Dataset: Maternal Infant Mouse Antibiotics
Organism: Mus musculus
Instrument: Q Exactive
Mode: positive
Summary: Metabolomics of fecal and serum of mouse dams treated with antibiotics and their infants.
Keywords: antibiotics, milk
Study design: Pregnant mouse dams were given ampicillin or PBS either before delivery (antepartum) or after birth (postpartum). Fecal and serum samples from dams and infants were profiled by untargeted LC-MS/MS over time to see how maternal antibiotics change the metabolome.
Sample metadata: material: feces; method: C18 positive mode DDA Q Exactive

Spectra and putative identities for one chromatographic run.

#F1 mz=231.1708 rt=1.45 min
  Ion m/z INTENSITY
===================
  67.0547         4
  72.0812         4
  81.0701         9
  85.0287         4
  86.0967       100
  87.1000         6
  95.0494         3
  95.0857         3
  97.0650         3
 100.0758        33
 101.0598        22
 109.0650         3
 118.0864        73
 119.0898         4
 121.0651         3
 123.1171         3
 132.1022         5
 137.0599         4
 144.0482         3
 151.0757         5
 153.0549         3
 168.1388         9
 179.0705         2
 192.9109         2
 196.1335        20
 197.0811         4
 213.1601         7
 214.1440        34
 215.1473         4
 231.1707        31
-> Ion C11H23N2O3+, likely [M+H]+ of C11H22N2O3; structure open. Class: Carboxylic acids and derivatives. (p = 0.97).
Assigned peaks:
  m/z 81.0701 C6H9+
  m/z 86.0967 C5H12N+
  m/z 100.0758 C5H10NO+
  m/z 101.0598 C5H9O2+
  m/z 118.0864 C5H12NO2+
  m/z 132.1022 C6H14NO2+ (C5H9NO lost)
  m/z 168.1388 C10H18NO+ (CH5NO2 lost)
  m/z 196.1335 C11H18NO2+ (H2O + NH3 lost)
  m/z 213.1601 C11H21N2O2+ (H2O lost)
  m/z 214.1440 C11H20NO3+ (NH3 lost)
  m/z 231.1707 precursor

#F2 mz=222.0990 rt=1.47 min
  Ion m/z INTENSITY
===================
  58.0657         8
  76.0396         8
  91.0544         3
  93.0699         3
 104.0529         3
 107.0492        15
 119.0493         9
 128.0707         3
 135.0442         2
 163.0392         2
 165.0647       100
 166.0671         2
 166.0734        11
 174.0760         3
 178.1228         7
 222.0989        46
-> Ion formula C9H12N5O2+; adduct and structure open. Class: Pteridines and derivatives. (p = 0.95).
Assigned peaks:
  m/z 58.0657 C3H8N+
  m/z 76.0396 C2H6NO2+
  m/z 165.0647 C6H7N5O+•
  m/z 166.0734 C6H8N5O+ (C3H4O lost)
  m/z 222.0989 precursor

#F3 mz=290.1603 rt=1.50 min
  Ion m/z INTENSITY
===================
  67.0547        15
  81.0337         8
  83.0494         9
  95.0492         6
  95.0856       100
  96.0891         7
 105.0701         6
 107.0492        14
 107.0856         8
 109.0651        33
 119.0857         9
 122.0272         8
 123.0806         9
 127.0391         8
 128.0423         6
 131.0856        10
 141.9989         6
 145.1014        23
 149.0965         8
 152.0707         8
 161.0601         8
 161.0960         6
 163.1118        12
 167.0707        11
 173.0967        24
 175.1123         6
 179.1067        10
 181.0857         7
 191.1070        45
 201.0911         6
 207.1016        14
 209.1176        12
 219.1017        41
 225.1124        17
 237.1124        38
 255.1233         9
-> Ion C13H24NO6+, likely [M+NH4]+ of C13H20O6; structure open. (p = 0.97).
Assigned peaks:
  m/z 67.0547 C5H7+
  m/z 81.0337 C5H5O+
  m/z 83.0494 C5H7O+
  m/z 95.0492 C6H7O+
  m/z 95.0856 C7H11+
  m/z 105.0701 C8H9+
  m/z 107.0492 C7H7O+
  m/z 107.0856 C8H11+
  m/z 109.0651 C7H9O+
  m/z 119.0857 C9H11+
  m/z 123.0806 C8H11O+
  m/z 127.0391 C6H7O3+
  m/z 131.0856 C10H11+
  m/z 145.1014 C11H13+
  m/z 149.0965 C10H13O+
  m/z 152.0707 C8H10NO2+
  m/z 161.0601 C10H9O2+
  m/z 161.0960 C11H13O+
  m/z 163.1118 C11H15O+
  m/z 173.0967 C12H13O+
  m/z 175.1123 C12H15O+
  m/z 179.1067 C11H15O2+
  m/z 181.0857 C10H13O3+
  m/z 191.1070 C12H15O2+ (CH9NO4 lost)
  m/z 201.0911 C13H13O2+ (H11NO4 lost)
  m/z 207.1016 C12H15O3+ (CH9NO3 lost)
  m/z 209.1176 C12H17O3+ (CH7NO3 lost)
  m/z 219.1017 C13H15O3+ (H9NO3 lost)
  m/z 225.1124 C12H17O4+ (CH7NO2 lost)
  m/z 237.1124 C13H17O4+ (2 H2O + NH3 lost)
  m/z 255.1233 C13H19O5+ (H2O + NH3 lost)

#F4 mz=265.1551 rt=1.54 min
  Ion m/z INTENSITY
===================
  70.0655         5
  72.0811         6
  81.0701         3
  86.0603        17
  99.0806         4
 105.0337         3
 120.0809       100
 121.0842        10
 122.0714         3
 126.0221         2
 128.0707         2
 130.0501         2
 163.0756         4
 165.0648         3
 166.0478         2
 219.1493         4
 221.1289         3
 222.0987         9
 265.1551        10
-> C14H20N2O3, [M+H]+: Phenylalanylvaline or an isomer (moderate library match). CC(C)C(NC(=O)C(N)Cc1ccccc1)C(=O)O. Class: Organic acids and derivatives > Carboxylic acids and derivatives.
Assigned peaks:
  m/z 70.0655 C4H8N+
  m/z 72.0811 C4H10N+
  m/z 120.0809 C8H10N+
  m/z 219.1493 C13H19N2O+ (CH2O2 lost)
  m/z 265.1551 precursor

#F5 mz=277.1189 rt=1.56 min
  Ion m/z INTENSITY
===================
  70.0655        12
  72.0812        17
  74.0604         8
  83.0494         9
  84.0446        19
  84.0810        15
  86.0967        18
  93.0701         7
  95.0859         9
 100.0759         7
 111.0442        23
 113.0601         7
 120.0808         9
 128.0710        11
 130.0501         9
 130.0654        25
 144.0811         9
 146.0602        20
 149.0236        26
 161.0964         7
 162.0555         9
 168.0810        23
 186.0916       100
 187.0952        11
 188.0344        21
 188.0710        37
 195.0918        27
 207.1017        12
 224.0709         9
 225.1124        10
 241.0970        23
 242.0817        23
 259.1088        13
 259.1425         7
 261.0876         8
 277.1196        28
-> Ion formula probably C14H17N2O4+. (p = 0.55).
Assigned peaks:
  m/z 70.0655 C4H8N+
  m/z 72.0812 C4H10N+
  m/z 74.0604 C3H8NO+
  m/z 83.0494 C5H7O+
  m/z 84.0446 C4H6NO+
  m/z 84.0810 C5H10N+
  m/z 86.0967 C5H12N+
  m/z 93.0701 C7H9+
  m/z 95.0859 C7H11+
  m/z 100.0759 C5H10NO+
  m/z 111.0442 C6H7O2+
  m/z 113.0601 C6H9O2+
  m/z 120.0808 C8H10N+
  m/z 128.0710 C6H10NO2+
  m/z 130.0501 C5H8NO3+
  m/z 130.0654 C9H8N+
  m/z 144.0811 C10H10N+
  m/z 146.0602 C9H8NO+
  m/z 149.0236 C8H5O3+
  m/z 161.0964 C11H13O+
  m/z 162.0555 C9H8NO2+
  m/z 168.0810 C12H10N+
  m/z 186.0916 C12H12NO+ (C2H5NO3 lost)
  m/z 188.0344 C10H6NO3+ (C4H11NO lost)
  m/z 188.0710 C11H10NO2+ (C3H7NO2 lost)
  m/z 195.0918 C13H11N2+ (CH6O4 lost)
  m/z 207.1017 C12H15O3+ (C2H2N2O lost)
  m/z 224.0709 C14H10NO2+ (2 H2O + NH3 lost)
  m/z 241.0970 C14H13N2O2+ (2 H2O lost)
  m/z 242.0817 C14H12NO3+ (H2O + NH3 lost)
  m/z 259.1088 C14H15N2O3+ (H2O lost)
  m/z 261.0876 C13H13N2O4+ (CH4 lost)
  m/z 277.1196 precursor

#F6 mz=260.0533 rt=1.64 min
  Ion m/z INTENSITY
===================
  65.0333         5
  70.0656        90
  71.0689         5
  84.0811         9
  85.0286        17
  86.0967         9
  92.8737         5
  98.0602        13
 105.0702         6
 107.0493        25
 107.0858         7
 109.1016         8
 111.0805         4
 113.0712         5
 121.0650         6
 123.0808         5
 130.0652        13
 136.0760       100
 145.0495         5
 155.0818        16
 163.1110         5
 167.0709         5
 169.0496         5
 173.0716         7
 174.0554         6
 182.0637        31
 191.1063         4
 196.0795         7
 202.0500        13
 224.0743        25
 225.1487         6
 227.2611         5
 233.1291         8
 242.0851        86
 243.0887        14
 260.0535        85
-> Ion C11H11NNaO5+, likely [M+Na]+ of C11H11NO5; structure open. Another ion of the same compound would help confirm this. (p = 0.91).
Assigned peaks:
  m/z 70.0656 C4H8N+
  m/z 85.0286 C4H5O2+
  m/z 98.0602 C5H8NO+
  m/z 105.0702 C8H9+
  m/z 107.0493 C7H7O+
  m/z 107.0858 C8H11+
  m/z 121.0650 C8H9O+
  m/z 123.0808 C8H11O+
  m/z 130.0652 C9H8N+
  m/z 136.0760 C8H10NO+
  m/z 145.0495 C6H9O4+
  m/z 167.0709 C9H11O3+ (C2NNaO2 lost)
  m/z 169.0496 C8H9O4+ (C3H2NNaO lost)
  m/z 174.0554 C10H8NO2+ (CH3NaO3 lost)
  m/z 202.0500 C11H8NO3+ (H3NaO2 lost)
  m/z 260.0535 precursor

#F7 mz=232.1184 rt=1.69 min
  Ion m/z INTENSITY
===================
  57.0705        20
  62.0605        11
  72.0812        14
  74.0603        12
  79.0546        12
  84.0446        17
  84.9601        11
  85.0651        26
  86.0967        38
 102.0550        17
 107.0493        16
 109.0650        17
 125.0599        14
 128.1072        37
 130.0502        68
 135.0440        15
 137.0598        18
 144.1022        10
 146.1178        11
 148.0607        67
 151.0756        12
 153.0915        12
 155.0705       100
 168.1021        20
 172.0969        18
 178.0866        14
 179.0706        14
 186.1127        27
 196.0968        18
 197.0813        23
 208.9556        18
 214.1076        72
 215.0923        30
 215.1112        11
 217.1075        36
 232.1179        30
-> Ion C10H18NO5+, likely [M+H]+ of C10H17NO5; structure open. Class: Carboxylic acids and derivatives. (p = 0.98).
Assigned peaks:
  m/z 57.0705 C4H9+
  m/z 62.0605 C2H8NO+
  m/z 72.0812 C4H10N+
  m/z 74.0603 C3H8NO+
  m/z 79.0546 C6H7+
  m/z 84.0446 C4H6NO+
  m/z 85.0651 C5H9O+
  m/z 86.0967 C5H12N+
  m/z 102.0550 C4H8NO2+
  m/z 107.0493 C7H7O+
  m/z 109.0650 C7H9O+
  m/z 125.0599 C7H9O2+
  m/z 128.1072 C7H14NO+
  m/z 130.0502 C5H8NO3+
  m/z 135.0440 C8H7O2+ (C2H11NO3 lost)
  m/z 137.0598 C8H9O2+ (C2H9NO3 lost)
  m/z 144.1022 C7H14NO2+ (C3H4O3 lost)
  m/z 146.1178 C7H16NO2+ (C3H2O3 lost)
  m/z 148.0607 C5H10NO4+ (C5H8O lost)
  m/z 151.0756 C9H11O2+ (CH7NO3 lost)
  m/z 153.0915 C9H13O2+ (CH5NO3 lost)
  m/z 155.0705 C8H11O3+ (C2H7NO2 lost)
  m/z 168.1021 C9H14NO2+ (CH2O2 + H2O lost)
  m/z 172.0969 C8H14NO3+ (C2H4O2 lost)
  m/z 178.0866 C10H12NO2+ (3 H2O lost)
  m/z 179.0706 C10H11O3+ (2 H2O + NH3 lost)
  m/z 186.1127 C9H16NO3+ (CH2O2 lost)
  m/z 196.0968 C10H14NO3+ (2 H2O lost)
  m/z 197.0813 C10H13O4+ (H2O + NH3 lost)
  m/z 214.1076 C10H16NO4+ (H2O lost)
  m/z 215.0923 C10H15O5+ (NH3 lost)
  m/z 232.1179 precursor
Candidates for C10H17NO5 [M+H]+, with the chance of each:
  CC(C)CC(=O)NC(CCC(=O)O)C(=O)O, p=11%
  none of these, p=89%

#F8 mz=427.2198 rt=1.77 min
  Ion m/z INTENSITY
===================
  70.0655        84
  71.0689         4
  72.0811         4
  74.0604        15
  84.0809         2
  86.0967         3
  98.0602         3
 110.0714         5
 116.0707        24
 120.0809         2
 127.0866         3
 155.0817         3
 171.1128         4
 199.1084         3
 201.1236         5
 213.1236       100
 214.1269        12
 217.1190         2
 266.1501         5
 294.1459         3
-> Ion C19H31N4O7+, likely [M+H]+ of C19H30N4O7; structure open. Class: Polypeptides. (p = 0.96).
Assigned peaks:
  m/z 70.0655 C4H8N+
  m/z 72.0811 C4H10N+
  m/z 74.0604 C3H8NO+
  m/z 110.0714 C5H8N3+
  m/z 116.0707 C5H10NO2+
  m/z 171.1128 C8H15N2O2+
  m/z 201.1236 C9H17N2O3+
  m/z 213.1236 C10H17N2O3+
  m/z 266.1501 C13H20N3O3+
Candidates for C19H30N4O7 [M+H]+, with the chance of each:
  CC(=O)NC(C)C(=O)NC(C(=O)N1CCCC1C(=O)N1CCCC1C(=O)O)C(C)O (in silico), p=20%
  none of these, p=80%

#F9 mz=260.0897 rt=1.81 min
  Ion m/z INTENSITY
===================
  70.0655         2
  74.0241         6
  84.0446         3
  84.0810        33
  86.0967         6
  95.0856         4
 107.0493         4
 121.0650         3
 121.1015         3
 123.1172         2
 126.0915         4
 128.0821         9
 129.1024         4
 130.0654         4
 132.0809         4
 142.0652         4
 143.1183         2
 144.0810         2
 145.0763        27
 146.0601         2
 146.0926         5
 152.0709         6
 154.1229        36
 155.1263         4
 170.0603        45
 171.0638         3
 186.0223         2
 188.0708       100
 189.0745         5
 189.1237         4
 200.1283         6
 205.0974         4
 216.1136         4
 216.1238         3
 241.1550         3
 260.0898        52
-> Ion C12H15NNaO4+, likely [M+Na]+ of C12H15NO4; structure open. Another ion of the same compound would help confirm this. (p = 0.91).
Assigned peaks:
  m/z 74.0241 C2H4NO2+
  m/z 84.0810 C5H10N+
  m/z 86.0967 C5H12N+
  m/z 107.0493 C7H7O+
  m/z 152.0709 C8H10NO2+
  m/z 170.0603 C11H8NO+ (CH7NaO3 lost)
  m/z 188.0708 C11H10NO2+ (CH5NaO2 lost)
  m/z 260.0898 precursor

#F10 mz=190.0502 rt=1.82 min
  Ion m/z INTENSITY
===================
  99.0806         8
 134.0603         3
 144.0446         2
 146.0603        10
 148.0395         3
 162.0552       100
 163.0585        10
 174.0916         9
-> Ion formula C10H8NO3+; adduct and structure open. (p = 1.00).
Assigned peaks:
  m/z 146.0603 C9H8NO+ (CO2 lost)
  m/z 162.0552 C9H8NO2+ (CO lost)

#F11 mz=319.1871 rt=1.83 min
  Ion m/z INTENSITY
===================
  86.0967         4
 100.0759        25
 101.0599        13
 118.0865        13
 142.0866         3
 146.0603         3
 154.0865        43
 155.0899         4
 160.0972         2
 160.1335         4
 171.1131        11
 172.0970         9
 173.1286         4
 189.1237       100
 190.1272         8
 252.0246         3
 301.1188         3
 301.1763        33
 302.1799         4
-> Ion C14H27N2O6+, likely [M+H]+ of C14H26N2O6; structure open. (p = 0.97).
Assigned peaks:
  m/z 100.0759 C5H10NO+
  m/z 101.0599 C5H9O2+
  m/z 118.0865 C5H12NO2+
  m/z 154.0865 C8H12NO2+
  m/z 160.1335 C8H18NO2+
  m/z 171.1131 C8H15N2O2+
  m/z 172.0970 C8H14NO3+
  m/z 189.1237 C8H17N2O3+
  m/z 301.1763 C14H25N2O5+ (H2O lost)
Candidates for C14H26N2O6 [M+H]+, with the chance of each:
  CC(C)(CO)C(O)C(=O)NCCC(=O)NCCCCC(=O)O (in silico), p=11%
  none of these, p=89%

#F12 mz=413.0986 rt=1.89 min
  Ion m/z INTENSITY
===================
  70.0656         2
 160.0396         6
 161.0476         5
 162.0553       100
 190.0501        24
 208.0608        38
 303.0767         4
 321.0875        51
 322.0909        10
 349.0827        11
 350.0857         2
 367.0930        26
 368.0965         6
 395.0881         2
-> Ion formula probably C20H17N2O8+. (p = 0.65).
Assigned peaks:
  m/z 160.0396 C9H6NO2+
  m/z 162.0553 C9H8NO2+
  m/z 190.0501 C10H8NO3+
  m/z 208.0608 C10H10NO4+
  m/z 321.0875 C18H13N2O4+ (C2H4O4 lost)
  m/z 349.0827 C19H13N2O5+ (CH2O2 + H2O lost)
  m/z 367.0930 C19H15N2O6+ (CH2O2 lost)

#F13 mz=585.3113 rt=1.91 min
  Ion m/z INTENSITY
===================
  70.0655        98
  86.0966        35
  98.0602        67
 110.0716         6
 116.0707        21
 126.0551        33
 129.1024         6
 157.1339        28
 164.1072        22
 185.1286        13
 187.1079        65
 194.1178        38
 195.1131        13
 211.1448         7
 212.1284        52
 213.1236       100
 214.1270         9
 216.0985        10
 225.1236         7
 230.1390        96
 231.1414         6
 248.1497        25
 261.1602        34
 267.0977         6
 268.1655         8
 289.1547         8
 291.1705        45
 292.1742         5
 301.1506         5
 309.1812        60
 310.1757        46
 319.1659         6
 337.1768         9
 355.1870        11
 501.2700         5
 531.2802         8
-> Ion C27H45N4O10+, likely [M+H]+ of C27H44N4O10; structure open. Class: Carboxylic acids and derivatives. (p = 0.92).
Assigned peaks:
  m/z 70.0655 C4H8N+
  m/z 86.0966 C5H12N+
  m/z 98.0602 C5H8NO+
  m/z 110.0716 C5H8N3+
  m/z 116.0707 C5H10NO2+
  m/z 126.0551 C6H8NO2+
  m/z 129.1024 C6H13N2O+
  m/z 157.1339 C8H17N2O+
  m/z 164.1072 C10H14NO+
  m/z 185.1286 C9H17N2O2+
  m/z 187.1079 C8H15N2O3+
  m/z 194.1178 C11H16NO2+
  m/z 195.1131 C10H15N2O2+
  m/z 211.1448 C11H19N2O2+
  m/z 212.1284 C11H18NO3+
  m/z 213.1236 C10H17N2O3+
  m/z 216.0985 C8H14N3O4+
  m/z 225.1236 C11H17N2O3+
  m/z 230.1390 C11H20NO4+
  m/z 248.1497 C11H22NO5+
  m/z 261.1602 C15H21N2O2+
  m/z 267.0977 C12H15N2O5+
  m/z 268.1655 C13H22N3O3+
  m/z 289.1547 C16H21N2O3+
  m/z 291.1705 C16H23N2O3+
  m/z 309.1812 C16H25N2O4+
  m/z 310.1757 C15H24N3O4+
  m/z 319.1659 C17H23N2O4+
  m/z 337.1768 C17H25N2O5+
  m/z 355.1870 C17H27N2O6+
  m/z 501.2700 C25H41O10+ (C2H4N4 lost)
Candidates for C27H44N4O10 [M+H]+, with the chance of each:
  CC(C)CC(NCC(=O)C(O)C(O)C(O)CO)C(=O)N1CCCC1C(=O)N1CCCC1C(=O)N1CCCC1C(=O)O (in silico), p=12%
  CCC(C)C(NCC(=O)C(O)C(O)C(O)CO)C(=O)N1CCCC1C(=O)N1CCCC1C(=O)N1CCCC1C(=O)O (in silico), p=5%
  none of these, p=83%

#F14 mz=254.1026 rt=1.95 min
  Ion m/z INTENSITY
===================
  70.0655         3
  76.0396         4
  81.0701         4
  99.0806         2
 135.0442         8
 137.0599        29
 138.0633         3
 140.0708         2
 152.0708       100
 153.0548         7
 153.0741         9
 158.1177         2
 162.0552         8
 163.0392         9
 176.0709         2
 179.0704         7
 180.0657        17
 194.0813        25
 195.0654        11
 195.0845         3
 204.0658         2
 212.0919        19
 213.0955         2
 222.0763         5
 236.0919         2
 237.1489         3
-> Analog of N-Acetyl-3-hydroxy-L-tyrosine (CC(=O)NC(Cc1ccc(O)c(O)c1)C(=O)O); mass difference +14.0157, +CH2. That gives C12H15NO5 ([M+H]+). Most simply one more CH2 (methylated form or homolog), position undetermined. The formula is firmer than the structure.
Assigned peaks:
  m/z 70.0655 C4H8N+
  m/z 76.0396 C2H6NO2+
  m/z 135.0442 C8H7O2+
  m/z 137.0599 C8H9O2+
  m/z 140.0708 C7H10NO2+
  m/z 152.0708 C8H10NO2+
  m/z 153.0548 C8H9O3+
  m/z 162.0552 C9H8NO2+ (C3H8O3 lost)
  m/z 163.0392 C9H7O3+ (C3H9NO2 lost)
  m/z 176.0709 C10H10NO2+ (C2H6O3 lost)
  m/z 179.0704 C10H11O3+ (C2H5NO2 lost)
  m/z 180.0657 C9H10NO3+ (C3H6O2 lost)
  m/z 194.0813 C10H12NO3+ (C2H4O2 lost)
  m/z 195.0654 C10H11O4+ (C2H5NO lost)
  m/z 204.0658 C11H10NO3+ (CH6O2 lost)
  m/z 212.0919 C10H14NO4+ (C2H2O lost)
  m/z 222.0763 C11H12NO4+ (CH4O lost)
  m/z 236.0919 C12H14NO4+ (H2O lost)

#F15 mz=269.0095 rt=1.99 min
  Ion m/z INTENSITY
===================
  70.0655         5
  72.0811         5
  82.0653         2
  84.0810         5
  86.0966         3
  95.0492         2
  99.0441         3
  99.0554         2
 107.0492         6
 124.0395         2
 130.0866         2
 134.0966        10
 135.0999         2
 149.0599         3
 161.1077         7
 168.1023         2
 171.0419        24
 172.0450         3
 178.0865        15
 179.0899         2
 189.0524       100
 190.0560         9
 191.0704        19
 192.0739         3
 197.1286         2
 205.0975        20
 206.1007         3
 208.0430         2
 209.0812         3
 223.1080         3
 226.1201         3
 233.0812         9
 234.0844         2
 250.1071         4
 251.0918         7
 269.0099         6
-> Ion C9H10NaO6S+, likely [M+Na]+ of C9H10O6S; structure open. (p = 0.93).
Assigned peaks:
  m/z 107.0492 C7H7O+
  m/z 171.0419 C9H8NaO2+ (H2O4S lost)
  m/z 189.0524 C9H10NaO3+ (SO3 lost)
  m/z 269.0099 precursor

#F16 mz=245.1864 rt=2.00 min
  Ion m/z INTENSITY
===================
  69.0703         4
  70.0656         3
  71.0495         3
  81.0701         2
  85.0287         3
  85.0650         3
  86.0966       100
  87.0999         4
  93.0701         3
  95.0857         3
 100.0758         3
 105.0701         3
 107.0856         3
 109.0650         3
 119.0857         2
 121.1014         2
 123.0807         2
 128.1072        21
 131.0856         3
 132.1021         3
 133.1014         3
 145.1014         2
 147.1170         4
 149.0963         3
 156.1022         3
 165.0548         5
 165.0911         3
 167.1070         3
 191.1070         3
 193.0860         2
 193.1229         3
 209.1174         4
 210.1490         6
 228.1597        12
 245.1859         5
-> Ion formula C12H25N2O3+; adduct and structure open. (p = 0.96).
Assigned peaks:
  m/z 86.0966 C5H12N+
  m/z 128.1072 C7H14NO+
  m/z 210.1490 C12H20NO2+ (H2O + NH3 lost)
  m/z 228.1597 C12H22NO3+ (NH3 lost)
  m/z 245.1859 precursor

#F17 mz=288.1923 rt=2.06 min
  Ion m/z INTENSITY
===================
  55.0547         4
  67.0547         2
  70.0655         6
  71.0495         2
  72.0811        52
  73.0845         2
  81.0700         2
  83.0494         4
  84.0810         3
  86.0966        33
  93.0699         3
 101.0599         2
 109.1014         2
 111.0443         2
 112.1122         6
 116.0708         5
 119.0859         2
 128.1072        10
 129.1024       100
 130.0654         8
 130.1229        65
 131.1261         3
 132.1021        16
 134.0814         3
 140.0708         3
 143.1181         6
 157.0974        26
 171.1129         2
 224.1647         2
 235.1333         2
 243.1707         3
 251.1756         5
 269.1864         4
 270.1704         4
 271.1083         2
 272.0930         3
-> Ion C13H26N3O4+, likely [M+H]+ of C13H25N3O4; structure open. (p = 0.96).
Assigned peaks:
  m/z 55.0547 C4H7+
  m/z 70.0655 C4H8N+
  m/z 72.0811 C4H10N+
  m/z 83.0494 C5H7O+
  m/z 86.0966 C5H12N+
  m/z 112.1122 C7H14N+
  m/z 116.0708 C5H10NO2+
  m/z 128.1072 C7H14NO+
  m/z 129.1024 C6H13N2O+
  m/z 130.0654 C9H8N+
  m/z 130.1229 C7H16NO+
  m/z 132.1021 C6H14NO2+
  m/z 143.1181 C7H15N2O+
  m/z 157.0974 C7H13N2O2+

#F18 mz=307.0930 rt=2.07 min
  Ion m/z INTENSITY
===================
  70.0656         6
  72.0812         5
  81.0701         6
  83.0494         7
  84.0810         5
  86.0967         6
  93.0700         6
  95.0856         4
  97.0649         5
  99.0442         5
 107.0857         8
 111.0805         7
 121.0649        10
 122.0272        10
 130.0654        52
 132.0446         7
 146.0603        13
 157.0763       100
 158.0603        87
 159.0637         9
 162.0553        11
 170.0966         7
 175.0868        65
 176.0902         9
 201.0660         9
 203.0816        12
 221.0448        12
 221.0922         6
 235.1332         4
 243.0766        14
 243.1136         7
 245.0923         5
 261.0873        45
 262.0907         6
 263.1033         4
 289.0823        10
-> Ion C14H15N2O6+, likely [M+H]+ of C14H14N2O6; structure open. (p = 0.73).
Assigned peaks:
  m/z 70.0656 C4H8N+
  m/z 72.0812 C4H10N+
  m/z 81.0701 C6H9+
  m/z 83.0494 C5H7O+
  m/z 84.0810 C5H10N+
  m/z 93.0700 C7H9+
  m/z 97.0649 C6H9O+
  m/z 99.0442 C5H7O2+
  m/z 107.0857 C8H11+
  m/z 111.0805 C7H11O+
  m/z 121.0649 C8H9O+
  m/z 130.0654 C9H8N+
  m/z 132.0446 C8H6NO+
  m/z 146.0603 C9H8NO+
  m/z 157.0763 C10H9N2+
  m/z 158.0603 C10H8NO+
  m/z 162.0553 C9H8NO2+
  m/z 170.0966 C12H12N+
  m/z 175.0868 C10H11N2O+
  m/z 201.0660 C11H9N2O2+
  m/z 203.0816 C11H11N2O2+
  m/z 221.0448 C11H9O5+ (C3H6N2O lost)
  m/z 221.0922 C11H13N2O3+ (C3H2O3 lost)
  m/z 243.0766 C13H11N2O3+ (CH2O2 + H2O lost)
  m/z 245.0923 C13H13N2O3+ (CH2O3 lost)
  m/z 261.0873 C13H13N2O4+ (CH2O2 lost)
  m/z 289.0823 C14H13N2O5+ (H2O lost)
